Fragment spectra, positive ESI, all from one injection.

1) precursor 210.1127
55.0547 <182>(C4H7+) 59.0496 <25> 83.0492 <78>(C5H7O+) 87.0441 <36>(C4H7O2+) 101.0598 <426>(C5H9O2+) 102.0631 <27> 110.0602 <807>(C6H8NO+) 111.0635 <50> 126.0552 <37>(C6H8NO2+) 164.0705 <28> 166.0864 <23> 210.1127 <999>(C11H16NO3+ (precursor))
Call: Ion formula C11H16NO3+; adduct and structure open. (p = 0.99). tR 0.5 min.

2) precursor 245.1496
55.0547 <29>(C4H7+) 70.0654 <26>(C4H8N+) 72.0810 <22>(C4H10N+) 82.0652 <14>(C5H8N+) 84.0444 <13>(C4H6NO+) 84.0808 <14>(C5H10N+) 86.0601 <27>(C4H8NO+) 86.0965 <34>(C5H12N+) 87.0441 <37>(C4H7O2+) 87.0553 <18>(C3H7N2O+) 97.0648 <13>(C6H9O+) 100.0757 <280>(C5H10NO+) 101.0598 <171>(C5H9O2+) 104.0706 <36>(C4H10NO2+) 115.0504 <22>(C4H7N2O2+) 118.0863 <159>(C5H12NO2+) 124.0871 <15> 132.1022 <15>(C6H14NO2+) 140.0708 <16>(C7H10NO2+) 141.1025 <35>(C7H13N2O+) 142.0324 <42> 143.1182 <13>(C7H15N2O+) 144.1021 <15>(C7H14NO2+) 145.0974 <43>(C6H13N2O2+) 153.0660 <19> 166.0863 <58>(C9H12NO2+) 181.0974 <37>(C9H13N2O2+) 182.0816 <25>(C9H12NO3+) 187.1081 <32>(C8H15N2O3+) 200.0919 <26>(C9H14NO4+) 212.0919 <46> 218.0812 <32> 228.0868 <13> 229.1181 <26>(C10H17N2O4+) 230.0815 <23> 245.1495 <999>(C11H21N2O4+ (precursor))
Call: Ion formula C11H21N2O4+; adduct and structure open. (p = 0.98). tR 0.5 min.

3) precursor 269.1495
55.0547 <45>(C4H7+) 59.0496 <10>(C3H7O+) 69.0450 <130>(C3H5N2+) 70.0654 <16>(C4H8N+) 72.0811 <9>(C4H10N+) 82.0652 <11>(C5H8N+) 83.0493 <22>(C5H7O+) 101.0598 <97>(C5H9O2+) 108.0445 <12>(C6H6NO+) 114.0551 <10>(C5H8NO2+) 126.0551 <13>(C6H8NO2+) 127.0392 <76>(C6H7O3+) 136.0621 <23> 142.0866 <14>(C7H12NO2+) 150.0548 <9>(C8H8NO2+) 151.0866 <10>(C8H11N2O+) 152.0707 <26>(C8H10NO2+) 153.0408 <29> 153.0546 <10>(C8H9O3+) 154.0863 <9>(C8H12NO2+) 168.0653 <11>(C8H10NO3+) 169.0972 <198>(C8H13N2O2+) 170.1006 <18> 189.1025 <10>(C11H13N2O+) 197.0926 <11>(C9H13N2O3+) 199.1080 <10>(C9H15N2O3+) 207.1129 <31>(C11H15N2O2+) 211.1080 <83>(C10H15N2O3+) 221.0922 <54>(C11H13N2O3+) 223.1077 <12>(C11H15N2O3+) 235.1077 <9>(C12H15N2O3+) 251.1387 <18>(C13H19N2O3+) 252.0861 <14> 252.1223 <21> 253.1183 <12>(C12H17N2O4+) 269.1495 <999>(C13H21N2O4+ (precursor))
Call: Best ion formula, uncertain: C13H21N2O4+. (p = 0.81). tR 0.5 min.

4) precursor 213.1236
55.0547 <67>(C4H7+) 70.0654 <117>(C4H8N+) 72.0811 <122>(C4H10N+) 82.0653 <73>(C5H8N+) 84.0445 <59>(C4H6NO+) 86.0601 <77>(C4H8NO+) 87.0441 <70>(C4H7O2+) 88.0758 <122>(C4H10NO+) 89.0597 <109>(C4H9O2+) 98.0602 <79>(C5H8NO+) 100.0756 <51>(C5H10NO+) 102.0549 <105>(C4H8NO2+) 110.0601 <152>(C6H8NO+) 116.0708 <162>(C5H10NO2+) 121.0761 <108>(C7H9N2+) 126.0553 <116>(C6H8NO2+) 133.0764 <130>(C8H9N2+) 140.0707 <53>(C7H10NO2+) 149.1073 <52>(C9H13N2+) 154.0865 <110>(C8H12NO2+) 159.0916 <117>(C10H11N2+) 165.1023 <53>(C9H13N2O+) 167.0815 <132>(C8H11N2O2+) 168.0656 <99>(C8H10NO3+) 170.0799 <227> 177.1025 <727>(C10H13N2O+) 178.1060 <75> 185.1036 <807> 186.1067 <52> 195.0768 <53> 195.1133 <903>(C10H15N2O2+) 196.0608 <70> 196.0974 <143>(C10H14NO3+) 196.1166 <83> 198.0764 <63> 213.1235 <999>(C10H17N2O3+ (precursor))
Call: C10H17N2O3+; most likely C10H16N2O3 as [M+H]+. No structure assigned. (p = 0.97). tR 0.5 min.
Chance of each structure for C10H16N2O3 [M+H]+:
- OCCc1cnc(CCO)c(CCO)n1 (in silico): 0.16
- not listed: 0.84

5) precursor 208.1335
55.0547 <195>(C4H7+) 59.0496 <29>(C3H7O+) 70.0654 <15> 83.0492 <61>(C5H7O+) 101.0598 <355>(C5H9O2+) 102.0631 <19> 108.0808 <689>(C7H10N+) 109.0842 <58> 110.0601 <159>(C6H8NO+) 208.1334 <999>(C12H18NO2+ (precursor))
Call: Ion formula C12H18NO2+; adduct and structure open. (p = 1.00). tR 0.5 min.

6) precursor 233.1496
56.0500 <94>(C3H6N+) 73.0109 <131> 74.0603 <999>(C3H8NO+) 74.0967 <91>(C4H12N+) 84.0445 <65>(C4H6NO+) 84.0808 <85>(C5H10N+) 86.0965 <326>(C5H12N+) 90.0913 <48>(C4H12NO+) 100.0757 <166>(C5H10NO+) 101.0599 <96>(C5H9O2+) 101.0710 <72>(C4H9N2O+) 111.0442 <99>(C6H7O2+) 112.0757 <104>(C6H10NO+) 116.0708 <59>(C5H10NO2+) 126.0915 <194>(C7H12NO+) 132.0116 <112> 132.1022 <356>(C6H14NO2+) 142.0865 <117>(C7H12NO2+) 144.1020 <252>(C7H14NO2+) 145.0320 <159> 154.0865 <48>(C8H12NO2+) 156.1018 <322>(C8H14NO2+) 170.0812 <90>(C8H12NO3+) 172.0969 <288>(C8H14NO3+) 174.1128 <213>(C8H16NO3+) 187.0869 <79> 187.1445 <263>(C9H19N2O2+) 188.0917 <48>(C8H14NO4+) 190.1077 <80>(C8H16NO4+) 192.1234 <90>(C8H18NO4+) 193.9303 <162> 211.9408 <71> 215.1395 <49>(C10H19N2O3+) 216.1228 <296>(C10H18NO4+) 217.0967 <51> 233.1491 <111>(C10H21N2O4+ (precursor))
Call: C10H21N2O4+; most likely C10H20N2O4 as [M+H]+. No structure assigned. Class: Carboxylic acids and derivatives. (p = 0.97). tR 0.6 min.
Chance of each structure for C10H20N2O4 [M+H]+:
- Threonylleucine, CC(C)CC(NC(=O)C(N)C(C)O)C(=O)O: 0.07
- Thr-Ile, CCC(C)C(NC(=O)C(N)C(C)O)C(=O)O: 0.04
- not listed: 0.89

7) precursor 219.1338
55.0547 <42>(C4H7+) 57.0704 <25> 59.0496 <32> 60.0448 <180>(C2H6NO+) 69.0701 <32> 72.0447 <89>(C3H6NO+) 73.0286 <26> 83.0493 <35> 85.0649 <59>(C5H9O+) 86.0965 <125>(C5H12N+) 90.0550 <999>(C3H8NO2+) 95.0492 <39> 98.0236 <69>(C4H4NO2+) 98.0965 <58>(C6H12N+) 101.0598 <138>(C5H9O2+) 103.0754 <66>(C5H11O2+) 111.0441 <28> 116.0343 <153>(C4H6NO3+) 118.0863 <91>(C5H12NO2+) 124.0396 <58>(C6H6NO2+) 124.0759 <102>(C7H10NO+) 126.0916 <318>(C7H12NO+) 127.0948 <56> 132.1022 <151>(C6H14NO2+) 142.0865 <61>(C7H12NO2+) 144.1021 <317>(C7H14NO2+) 145.1054 <59> 154.0863 <77>(C8H12NO2+) 155.0898 <24> 156.1019 <43>(C8H14NO2+) 166.0863 <29> 173.1286 <87>(C8H17N2O2+) 174.1125 <43>(C8H16NO3+) 184.0971 <235>(C9H14NO3+) 202.1078 <350>(C9H16NO4+) 219.1337 <38>(C9H19N2O4+ (precursor))
Call: C9H19N2O4+; most likely C9H18N2O4 as [M+H]+. No structure assigned. Class: Carboxylic acids and derivatives. (p = 0.92). tR 0.6 min.
Chance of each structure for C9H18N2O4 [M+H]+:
- Pantothenamide, CC(C)(CO)C(O)C(=O)NCCC(N)=O: 0.47
- CC(C)(CN)C(O)C(=O)NCCC(=O)O: 0.04
- not listed: 0.49

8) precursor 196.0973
55.0547 <27>(C4H7+) 57.0340 <16> 59.0495 <32>(C3H7O+) 70.0654 <14> 73.0109 <16> 81.0337 <22> 81.0450 <22> 89.0597 <181>(C4H9O2+) 90.0631 <17> 96.0444 <662>(C5H6NO+) 97.0479 <31> 97.0761 <30> 101.0598 <33>(C5H9O2+) 122.0715 <42> 124.0760 <15> 126.0553 <14> 131.0607 <24> 133.0862 <39> 134.0966 <34>(C9H12N+) 138.0553 <18> 149.9619 <22> 150.0554 <20> 151.0869 <14> 152.0708 <15> 152.0819 <19> 161.0091 <17> 161.1075 <18> 172.9525 <23> 178.0865 <37>(C10H12NO2+) 180.0293 <17> 196.0973 <999>(C10H14NO3+ (precursor))
Call: Ion formula C10H14NO3+; adduct and structure open. (p = 0.99). tR 0.6 min.

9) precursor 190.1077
55.0547 <97>(C4H7+) 62.0605 <25> 72.0447 <142>(C3H6NO+) 73.0109 <28> 74.0603 <25> 83.0493 <36> 84.0445 <35> 86.0601 <22> 86.0965 <32> 95.0855 <130>(C7H11+) 98.0965 <100>(C6H12N+) 100.0757 <240>(C5H10NO+) 101.0421 <34> 101.0598 <241>(C5H9O2+) 102.0550 <33> 112.1121 <50>(C7H14N+) 113.0961 <55>(C7H13O+) 126.0916 <999>(C7H12NO+) 127.0949 <96> 128.1073 <23> 130.0502 <129>(C5H8NO3+) 130.0866 <22> 130.1230 <87> 143.1183 <27> 144.1022 <727>(C7H14NO2+) 145.1055 <56> 148.0608 <22> 154.1228 <44> 160.0758 <88> 162.1126 <37> 172.0969 <340>(C8H14NO3+) 172.1333 <34> 173.1004 <36> 190.1077 <24>(C8H16NO4+ (precursor))
Call: Ion formula C8H16NO4+; adduct and structure open. Class: Carboxylic acids and derivatives. (p = 1.00). tR 0.6 min.

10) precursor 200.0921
70.0654 <43>(C4H8N+) 74.0967 <23> 82.0653 <20> 84.0445 <46>(C4H6NO+) 86.0965 <21> 88.9685 <22> 105.0034 <22> 111.0554 <26> 121.0650 <46>(C8H9O+) 122.0601 <25> 126.0916 <135>(C7H12NO+) 127.0505 <20> 128.9510 <122> 130.0502 <54>(C5H8NO3+) 131.9745 <73> 135.9458 <35> 136.0759 <48>(C8H10NO+) 138.0917 <75>(C8H12NO+) 139.0869 <49> 140.0709 <62>(C7H10NO2+) 146.9614 <40> 154.0864 <999>(C8H12NO2+) 155.0896 <114> 156.0656 <26> 156.1020 <57>(C8H14NO2+) 158.9612 <37> 159.0224 <24> 159.9693 <32> 164.0706 <25> 166.0862 <41> 177.9563 <21> 181.0973 <55> 182.0816 <167>(C9H12NO3+) 184.0972 <39> 200.0922 <296>(C9H14NO4+ (precursor))
Call: Best ion formula, uncertain: C9H14NO4+. (p = 0.89). tR 0.6 min.

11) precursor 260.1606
70.0655 <145>(C4H8N+) 81.0338 <148>(C5H5O+) 83.0605 <279>(C4H7N2+) 84.0445 <551>(C4H6NO+) 85.0650 <246>(C5H9O+) 86.0603 <170>(C4H8NO+) 86.0966 <668>(C5H12N+) 96.0444 <851>(C5H6NO+) 99.0442 <128>(C5H7O2+) 100.0757 <199>(C5H10NO+) 116.0710 <110>(C5H10NO2+) 119.0497 <168>(C8H7O+) 123.0442 <377>(C7H7O2+) 129.0664 <151>(C5H9N2O2+) 130.0504 <359>(C5H8NO3+) 132.1022 <558>(C6H14NO2+) 143.1184 <139>(C7H15N2O+) 144.1021 <216>(C7H14NO2+) 147.0444 <237> 158.0815 <102>(C7H12NO3+) 165.0547 <270> 168.1024 <117>(C9H14NO2+) 184.0761 <132> 186.0920 <190> 196.0975 <156>(C10H14NO3+) 196.1453 <147>(C10H18N3O+) 197.1289 <654>(C10H17N2O2+) 214.1077 <716>(C10H16NO4+) 224.0558 <118> 232.0971 <610> 242.0666 <148> 242.1024 <113> 242.1499 <999>(C11H20N3O3+) 243.1341 <571>(C11H19N2O4+) 243.1539 <127> 244.0968 <928>
Call: C11H22N3O4+; most likely C11H21N3O4 as [M+H]+. No structure assigned. Class: Carboxylic acids and derivatives. (p = 0.99). tR 0.6 min.

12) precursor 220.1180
57.0704 <22>(C4H9+) 59.0496 <25>(C3H7O+) 67.0546 <22>(C5H7+) 69.0702 <34>(C5H9+) 72.0447 <88>(C3H6NO+) 85.0649 <72>(C5H9O+) 86.0965 <21>(C5H12N+) 90.0550 <999>(C3H8NO2+) 91.0583 <34> 95.0492 <35>(C6H7O+) 98.0237 <61>(C4H4NO2+) 103.0754 <56>(C5H11O2+ from *C(O)C(C)(C)CO) 116.0344 <151>(C4H6NO3+ from *C(=O)NCCC(=O)O) 124.0760 <103>(C7H10NO+) 142.0865 <53>(C7H12NO2+) 166.0864 <35>(C9H12NO2+) 174.1127 <35>(C8H16NO3+) 184.0972 <234>(C9H14NO3+) 185.1006 <28> 202.1078 <365>(C9H16NO4+) 203.1113 <42> 220.1180 <455>(C9H18NO5+ (precursor))
Call: Putatively pantothenic acid (C9H17NO5, [M+H]+): CC(C)(CO)C(O)C(=O)NCCC(=O)O. Compound class: Organooxygen compounds. tR 0.6 min.
